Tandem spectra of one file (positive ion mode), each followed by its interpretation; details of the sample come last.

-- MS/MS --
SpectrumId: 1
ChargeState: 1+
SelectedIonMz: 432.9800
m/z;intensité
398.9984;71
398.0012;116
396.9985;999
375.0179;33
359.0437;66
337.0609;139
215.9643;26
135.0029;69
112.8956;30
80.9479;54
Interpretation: Not annotated. Retention 0.3 min.

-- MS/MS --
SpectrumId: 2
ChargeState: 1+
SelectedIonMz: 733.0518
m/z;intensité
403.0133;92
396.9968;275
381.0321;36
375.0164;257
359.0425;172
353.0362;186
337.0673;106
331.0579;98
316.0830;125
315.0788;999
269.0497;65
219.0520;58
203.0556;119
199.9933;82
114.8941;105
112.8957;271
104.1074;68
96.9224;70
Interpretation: Unassigned. Retention 0.3 min.

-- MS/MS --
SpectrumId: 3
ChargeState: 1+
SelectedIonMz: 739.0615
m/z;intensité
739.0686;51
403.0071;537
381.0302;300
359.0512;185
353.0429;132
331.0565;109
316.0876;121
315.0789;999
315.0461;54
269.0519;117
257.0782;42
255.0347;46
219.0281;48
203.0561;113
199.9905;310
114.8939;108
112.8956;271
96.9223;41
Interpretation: No annotation. Retention 0.3 min.

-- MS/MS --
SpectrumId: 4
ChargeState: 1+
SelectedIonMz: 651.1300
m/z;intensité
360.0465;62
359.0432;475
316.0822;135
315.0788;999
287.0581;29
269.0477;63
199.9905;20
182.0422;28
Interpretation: Unknown. Retention 0.3 min.

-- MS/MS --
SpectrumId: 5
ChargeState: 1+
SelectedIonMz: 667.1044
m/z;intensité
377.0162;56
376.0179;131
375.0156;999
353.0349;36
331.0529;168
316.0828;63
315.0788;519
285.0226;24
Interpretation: Not annotated. Retention 0.3 min.

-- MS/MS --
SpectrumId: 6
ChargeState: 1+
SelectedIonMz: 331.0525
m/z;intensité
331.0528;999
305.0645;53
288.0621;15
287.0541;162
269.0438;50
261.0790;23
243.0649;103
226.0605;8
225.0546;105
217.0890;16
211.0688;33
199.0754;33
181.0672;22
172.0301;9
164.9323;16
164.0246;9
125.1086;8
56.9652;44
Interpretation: No annotation. Retention 0.3 min.

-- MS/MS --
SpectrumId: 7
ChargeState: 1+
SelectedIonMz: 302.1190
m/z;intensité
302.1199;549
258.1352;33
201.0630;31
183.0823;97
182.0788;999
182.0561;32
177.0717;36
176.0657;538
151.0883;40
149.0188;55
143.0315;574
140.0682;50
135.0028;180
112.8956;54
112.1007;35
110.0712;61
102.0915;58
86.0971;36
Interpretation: Likely formula C11H21NO7 ([M+Na]+, ion C11H21NNaO7+). Confidence 0.96. Retention 0.3 min.
Fragment ions: 102.0915: C5H12NO+; 140.0682: C5H11NNaO2+; 143.0315: C4H8NaO4+; 182.0788: C7H13NNaO3+; 302.1199: C11H21NNaO7+ precursor
Candidates for C11H21NO7 [M+Na]+, with the chance of each: CC(C)C(NC(C=O)C(O)C(O)C(O)CO)C(=O)O 30%; not listed 70%

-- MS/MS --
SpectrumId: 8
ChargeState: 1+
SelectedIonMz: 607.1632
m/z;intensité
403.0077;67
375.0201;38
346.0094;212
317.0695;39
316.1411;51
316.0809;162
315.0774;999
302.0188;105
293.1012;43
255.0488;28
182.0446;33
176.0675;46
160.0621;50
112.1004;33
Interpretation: Not annotated. Retention 0.4 min.

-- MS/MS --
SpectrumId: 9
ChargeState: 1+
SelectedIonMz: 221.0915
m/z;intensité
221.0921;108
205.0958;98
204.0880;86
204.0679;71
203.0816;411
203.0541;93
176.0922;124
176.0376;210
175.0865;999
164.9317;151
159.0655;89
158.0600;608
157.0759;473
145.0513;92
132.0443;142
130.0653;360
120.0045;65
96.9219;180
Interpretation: Likely formula C11H12N2O3 ([M+H]+, ion C11H13N2O3+). Confidence 0.96. Retention 0.4 min.
Fragment ions: 130.0653: C9H8N+ (loss of C2H5NO3); 132.0443: C8H6NO+ (loss of C3H7NO2); 157.0759: C10H9N2+ (loss of CH2O2 + H2O); 158.0600: C10H8NO+ (loss of CH5NO2); 175.0865: C10H11N2O+ (loss of CH2O2); 203.0816: C11H11N2O2+ (loss of H2O); 221.0921: C11H13N2O3+ precursor
Candidates for C11H12N2O3 [M+H]+, with the chance of each: Oxindolylalanine, NC(CC1C(=O)Nc2ccccc21)C(=O)O 33%; O=C(O)C1CC2(O)c3ccccc3NC2N1 12%; O=CC1CC2(O)c3ccccc3NC2(O)N1 5%; not listed 50%

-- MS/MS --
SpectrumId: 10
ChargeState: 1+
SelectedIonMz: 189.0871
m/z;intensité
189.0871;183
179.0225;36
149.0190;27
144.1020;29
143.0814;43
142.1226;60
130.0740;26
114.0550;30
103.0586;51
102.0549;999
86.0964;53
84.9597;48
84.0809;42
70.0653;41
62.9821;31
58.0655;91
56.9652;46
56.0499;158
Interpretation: Composition C7H13N2O4+; not identified further. Likely class: Carboxylic acids and derivatives. Possibly formed in the source. Confidence 1.00. Retention 0.4 min.
Fragment ions: 56.0499: C3H6N+; 58.0655: C3H8N+; 70.0653: C4H8N+; 84.0809: C5H10N+; 86.0964: C5H12N+; 102.0549: C4H8NO2+ (loss of C3H5NO2); 143.0814: C6H11N2O2+ (loss of CH2O2); 189.0871: C7H13N2O4+ precursor

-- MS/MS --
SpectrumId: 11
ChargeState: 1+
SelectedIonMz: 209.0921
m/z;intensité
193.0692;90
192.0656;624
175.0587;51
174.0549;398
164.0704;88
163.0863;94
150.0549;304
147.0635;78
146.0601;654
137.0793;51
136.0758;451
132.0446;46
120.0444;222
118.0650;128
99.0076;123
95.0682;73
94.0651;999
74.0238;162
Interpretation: Kynurenine, C10H12N2O3, [M+H]+, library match (level 2). SMILES OC(=O)C(N)CC(=O)c1ccccc1N. Belongs to Organic oxygen compounds > Organooxygen compounds. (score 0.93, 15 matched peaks). Retention 0.4 min.
Fragment ions: 74.0238: C2H4NO2+; 94.0651: C6H8N+ from *c1ccccc1N; 99.0076: C4H3O3+; 118.0650: C8H8N+ (loss of C2H5NO3); 120.0444: C7H6NO+ from *C(=O)c1ccccc1N; 132.0446: C8H6NO+ (loss of C2H7NO2); 136.0758: C8H10NO+ from *CC(=O)c1ccccc1N; 146.0601: C9H8NO+ (loss of CH5NO2); 150.0549: C8H8NO2+ (loss of C2H5NO); 163.0863: C9H11N2O+ (loss of CH2O2); 164.0704: C9H10NO2+ (loss of CH3NO); 174.0549: C10H8NO2+ (loss of H2O + NH3); 192.0656: C10H10NO3+ (loss of NH3)

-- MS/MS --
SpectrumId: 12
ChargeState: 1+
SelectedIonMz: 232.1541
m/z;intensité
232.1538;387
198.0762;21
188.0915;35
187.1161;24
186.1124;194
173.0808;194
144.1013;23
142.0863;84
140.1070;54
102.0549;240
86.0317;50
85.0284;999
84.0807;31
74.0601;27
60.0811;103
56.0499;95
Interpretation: acylcarnitine; CAR 4:0; C11H21NO4; [M+H]+. The spectrum gives chain length, not branching or attachment site. Retention 0.5 min.
Fragment ions: 56.0499: C3H6N+; 60.0811: C3H10N+; 85.0284: C4H5O2+; 102.0549: C4H8NO2+; 140.1070: C8H14NO+ (loss of C3H8O3); 142.0863: C7H12NO2+ (loss of C4H10O2); 173.0808: C8H13O4+ (loss of C3H9N); 186.1124: C9H16NO3+ (loss of C2H6O); 232.1538: C11H22NO4+ precursor

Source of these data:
Source: Homo sapiens
Mass spectrometer: Q Exactive
Preparation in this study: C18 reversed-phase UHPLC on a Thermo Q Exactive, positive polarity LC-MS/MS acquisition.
Material: blood plasma
Method: C18 RP-UHPLC, positive mode, Q Exactive
Title: ONR HumanStudy
Repository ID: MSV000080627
